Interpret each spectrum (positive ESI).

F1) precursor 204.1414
{"ms2": [[204.142, 100, "precursor"], [148.079, 63, "C6H14NOS+ loss of C4H8"], [149.023, 51], [116.053, 49, "C5H10NS+ loss of C5H12O"], [57.071, 33, "C4H9+ loss of C6H13NOS"], [172.115, 16, "C9H18NS+ loss of CH4O"], [59.991, 12, "CH2NS+ loss of C9H20O"], [74.990, 9, "C2H3OS+ loss of C8H19N"], [88.113, 8, "C5H14N+ loss of C5H8OS"], [188.053, 6]]}
-> Ion C10H22NOS+, likely [M+H]+ of C10H21NOS; structure open. Class: Organonitrogen compounds. Confidence 0.99. RT = 1931 s.
Candidates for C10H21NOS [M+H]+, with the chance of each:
O-methyl N,N-dibutylcarbamothioate, CCCCN(CCCC)C(=S)OC 0.52
none of these 0.48

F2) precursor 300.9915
{"ms2": [[300.992, 100, "precursor"], [165.978, 21, "C7H4NS2+ loss of C7H5NS"], [171.014, 1], [183.988, 1], [268.012, 1], [166.982, 1], [225.097, 1], [153.003, 1]]}
-> Ion C14H9N2S3+, likely [M+H]+ of C14H8N2S3; structure open. Confidence 0.95. RT = 1932 s.
Candidates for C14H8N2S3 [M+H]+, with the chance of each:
2-(1,3-benzothiazol-2-ylsulfanyl)-1,3-benzothiazole, c1ccc2sc(Sc3nc4ccccc4s3)nc2c1 0.18
1-isothiocyanato-4-(4-isothiocyanatophenyl)sulfanylbenzene, S=C=Nc1ccc(Sc2ccc(N=C=S)cc2)cc1 0.15
1-isothiocyanato-2-(2-isothiocyanatophenyl)sulfanylbenzene, S=C=Nc1ccccc1Sc1ccccc1N=C=S 0.03
none of these 0.64

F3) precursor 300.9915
{"ms2": [[300.992, 100, "precursor"], [165.978, 22, "C7H4NS2+ loss of C7H5NS"], [166.982, 1], [268.012, 1], [183.988, 1]]}
-> Ion C14H9N2S3+, likely [M+H]+ of C14H8N2S3; structure open. Confidence 0.98. RT = 1932 s.
Candidates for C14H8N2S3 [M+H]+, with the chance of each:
2-(1,3-benzothiazol-2-ylsulfanyl)-1,3-benzothiazole, c1ccc2sc(Sc3nc4ccccc4s3)nc2c1 0.27
1-isothiocyanato-4-(4-isothiocyanatophenyl)sulfanylbenzene, S=C=Nc1ccc(Sc2ccc(N=C=S)cc2)cc1 0.06
none of these 0.67

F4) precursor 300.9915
{"ms2": [[300.992, 100, "precursor"], [165.978, 21, "C7H4NS2+ loss of C7H5NS"], [171.014, 1], [153.003, 1], [166.981, 1], [183.989, 1]]}
-> Ion C14H9N2S3+, likely [M+H]+ of C14H8N2S3; structure open. Confidence 0.92. RT = 1933 s.
Candidates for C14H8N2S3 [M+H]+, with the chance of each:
2-(1,3-benzothiazol-2-ylsulfanyl)-1,3-benzothiazole, c1ccc2sc(Sc3nc4ccccc4s3)nc2c1 0.05
1-isothiocyanato-4-(4-isothiocyanatophenyl)sulfanylbenzene, S=C=Nc1ccc(Sc2ccc(N=C=S)cc2)cc1 0.05
1-isothiocyanato-3-(3-isothiocyanatophenyl)sulfanylbenzene, S=C=Nc1cccc(Sc2cccc(N=C=S)c2)c1 0.03
none of these 0.87

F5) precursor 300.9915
{"ms2": [[300.992, 100, "precursor"], [165.978, 20, "C7H4NS2+ loss of C7H5NS"], [268.012, 1], [166.983, 1], [183.988, 1], [171.014, 1], [225.098, 1]]}
-> Ion C14H9N2S3+, likely [M+H]+ of C14H8N2S3; structure open. Confidence 0.98. RT = 1934 s.
Candidates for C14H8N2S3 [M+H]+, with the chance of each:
2-(1,3-benzothiazol-2-ylsulfanyl)-1,3-benzothiazole, c1ccc2sc(Sc3nc4ccccc4s3)nc2c1 0.27
1-isothiocyanato-4-(4-isothiocyanatophenyl)sulfanylbenzene, S=C=Nc1ccc(Sc2ccc(N=C=S)cc2)cc1 0.06
none of these 0.67

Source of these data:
Source given for the study: environmental samples
Method: carbonyl derivatization
Study: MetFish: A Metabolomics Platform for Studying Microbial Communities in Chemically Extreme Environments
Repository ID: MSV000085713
